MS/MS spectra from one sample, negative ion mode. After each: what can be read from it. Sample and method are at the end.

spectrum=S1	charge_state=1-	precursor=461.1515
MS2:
415.147 <100.0%> <C15H27O13- (loss of CH2O2)> / 179.056 <54.7%> <C6H11O6-> /
101.024 <46.8%> <C4H5O3-> / 113.024 <44.5%> <C5H5O3-> /
235.083 <38.8%> <C9H15O7-> / 119.034 <35.0%> <C4H7O4-> /
221.067 <31.3%> <C8H13O7-> / 143.032 <28.1%> /
263.075 <26.3%> / 125.024 <24.9%> <C6H5O3->
END
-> Composition C16H29O15-; not identified further. Elutes at 0.6 min. Energy setting: 30.

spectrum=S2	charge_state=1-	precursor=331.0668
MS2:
125.024 <100.0%> <C6H5O3-> / 168.006 <78.8%> <C7H4O5-•> /
149.996 <34.2%> / 293.822 <10.9%>
END
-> Likely formula C13H16O10 ([M-H]-, ion C13H15O10-). Elutes at 0.9 min. Energy setting: 30.

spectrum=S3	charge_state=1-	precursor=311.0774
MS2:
173.045 <100.0%> <C7H9O5- (loss of C7H6O3)> / 137.024 <42.3%> <C7H5O3- (loss of C7H10O5)> /
191.055 <8.9%> <C7H11O6- (loss of C7H4O2)> / 111.045 <7.6%> <C6H7O2-> /
111.009 <6.4%> <C5H3O3-> / 155.035 <3.5%>
END
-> Composition C14H15O8-; not identified further. Likely class: Organooxygen compounds. Elutes at 1.9 min. Energy setting: 30.

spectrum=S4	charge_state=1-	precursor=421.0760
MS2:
191.056 <100.0%> <C7H11O6-> / 173.045 <2.5%>
END
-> Composition C17H18NaO11-; not identified further. This ion alone may not settle the call. Elutes at 0.6 min. Energy setting: 30.

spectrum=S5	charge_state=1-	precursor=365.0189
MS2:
153.019 <100.0%> <C7H5O4-> / 210.992 <71.5%> <C5H7O7S- (loss of C7H6O4)> /
109.029 <41.0%> <C6H5O2-> / 108.021 <17.3%> <C6H4O2-•> /
150.971 <10.9%> <C3H3O5S-> / 120.997 <6.9%> <C3H5O3S-> /
347.009 <6.2%> <C12H11O10S- (loss of H2O)> / 122.976 <6.0%> <C2H3O4S->
END
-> Composition C12H13O11S-; not identified further. Elutes at 1.5 min. Energy setting: 30.

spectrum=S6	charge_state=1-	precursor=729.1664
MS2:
375.070 <100.0%> <C16H16NaO9->
END
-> Composition C32H34NaO18-; not identified further. This ion alone may not settle the call. Elutes at 1.5 min. Energy setting: 30.

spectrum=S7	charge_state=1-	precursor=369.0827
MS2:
207.051 <100.0%> <C7H11O7- (loss of C9H6O3)> / 135.045 <68.6%> <C8H7O2-> /
179.035 <26.8%> <C9H7O4- (loss of C7H10O6)> / 109.029 <24.1%> <C6H5O2-> /
189.041 <14.6%> <C7H9O6- (loss of C9H8O4)> / 127.040 <12.2%> <C6H7O3-> /
129.019 <11.4%> <C5H5O4->
END
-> Likely formula C16H18O10 ([M-H]-, ion C16H17O10-). Elutes at 1.5 min. Energy setting: 30.
Possible structures for C16H18O10 [M-H]- (probability): O=C(C=Cc1ccc(O)c(O)c1)OC1CC(O)(C(=O)O)C(O)C(O)C1O: 0.21 | O=C(C=Cc1ccc(O)c(O)c1)OC1C(O)C(O)CC(O)(C(=O)O)C1O (in silico): 0.09 | not listed: 0.70

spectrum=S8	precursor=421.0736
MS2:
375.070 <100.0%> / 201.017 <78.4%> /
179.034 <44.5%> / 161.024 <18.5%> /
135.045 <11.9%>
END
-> No annotation. Elutes at 1.3 min. Energy setting: 30.

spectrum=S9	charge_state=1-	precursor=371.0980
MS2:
191.056 <100.0%> <C7H11O6- (loss of C9H8O4)> / 173.045 <9.1%> <C7H9O5- (loss of C9H10O5)> /
135.046 <8.6%> <C8H7O2-> / 209.055 <4.6%> /
127.040 <3.5%> / 137.022 <3.4%>
END
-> Likely formula C16H20O10 ([M-H]-, ion C16H19O10-). Likely class: Organooxygen compounds. Elutes at 1.0 min. Energy setting: 30.
Possible structures for C16H20O10 [M-H]- (probability): O=C(CC(O)c1ccc(O)c(O)c1)OC1CC(O)(C(=O)O)CC(O)C1O: 0.25 | O=C(O)C(Cc1ccc(O)c(O)c1)OC1CC(O)(C(=O)O)CC(O)C1O: 0.03 | not listed: 0.72

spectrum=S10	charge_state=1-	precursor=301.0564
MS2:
168.006 <100.0%> <C7H4O5-•> / 149.996 <63.3%> /
125.024 <61.5%> <C6H5O3- (loss of C6H8O6)> / 124.016 <39.5%> <C6H4O3-•> /
169.015 <12.9%> <C7H5O5- (loss of C5H8O4)> / 151.003 <8.3%> /
283.044 <5.7%> / 123.009 <3.7%>
END
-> Likely formula C12H14O9 ([M-H]-, ion C12H13O9-). Elutes at 1.2 min. Energy setting: 30.

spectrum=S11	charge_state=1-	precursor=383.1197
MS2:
191.056 <100.0%> <C7H11O6- (loss of C7H12O6)> / 127.040 <2.9%> /
173.046 <2.0%>
END
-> Composition C14H23O12-; not identified further. Elutes at 0.6 min. Energy setting: 30.

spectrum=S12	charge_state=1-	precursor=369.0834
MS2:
207.051 <100.0%> <C7H11O7- (loss of C9H6O3)> / 135.045 <27.7%> <C8H7O2-> /
179.034 <10.4%> / 127.039 <8.6%> <C6H7O3-> /
109.029 <6.9%> <C6H5O2-> / 129.020 <6.5%> <C5H5O4-> /
191.055 <5.4%>
END
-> Likely formula C16H18O10 ([M-H]-, ion C16H17O10-). Elutes at 0.9 min. Energy setting: 30.
Possible structures for C16H18O10 [M-H]- (probability): O=C(C=Cc1ccc(O)c(O)c1)OC1CC(O)(C(=O)O)C(O)C(O)C1O: 0.13 | O=C(C=Cc1ccc(O)c(O)c1)OC1C(O)C(O)CC(O)(C(=O)O)C1O (in silico): 0.06 | not listed: 0.81

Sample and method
Organism or sample type: Ipomoea batatas
MS platform: Shimadzu LCMS-9030
Material: leaves
Method: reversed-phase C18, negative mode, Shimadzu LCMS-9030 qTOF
Strain: Atacama
Extract: 80% methanol
Sample metadata: number: 4; chromatography: Reversed phase; Shim pack Velox C18 (100 x 2.1 mm, 2.7 um)
Data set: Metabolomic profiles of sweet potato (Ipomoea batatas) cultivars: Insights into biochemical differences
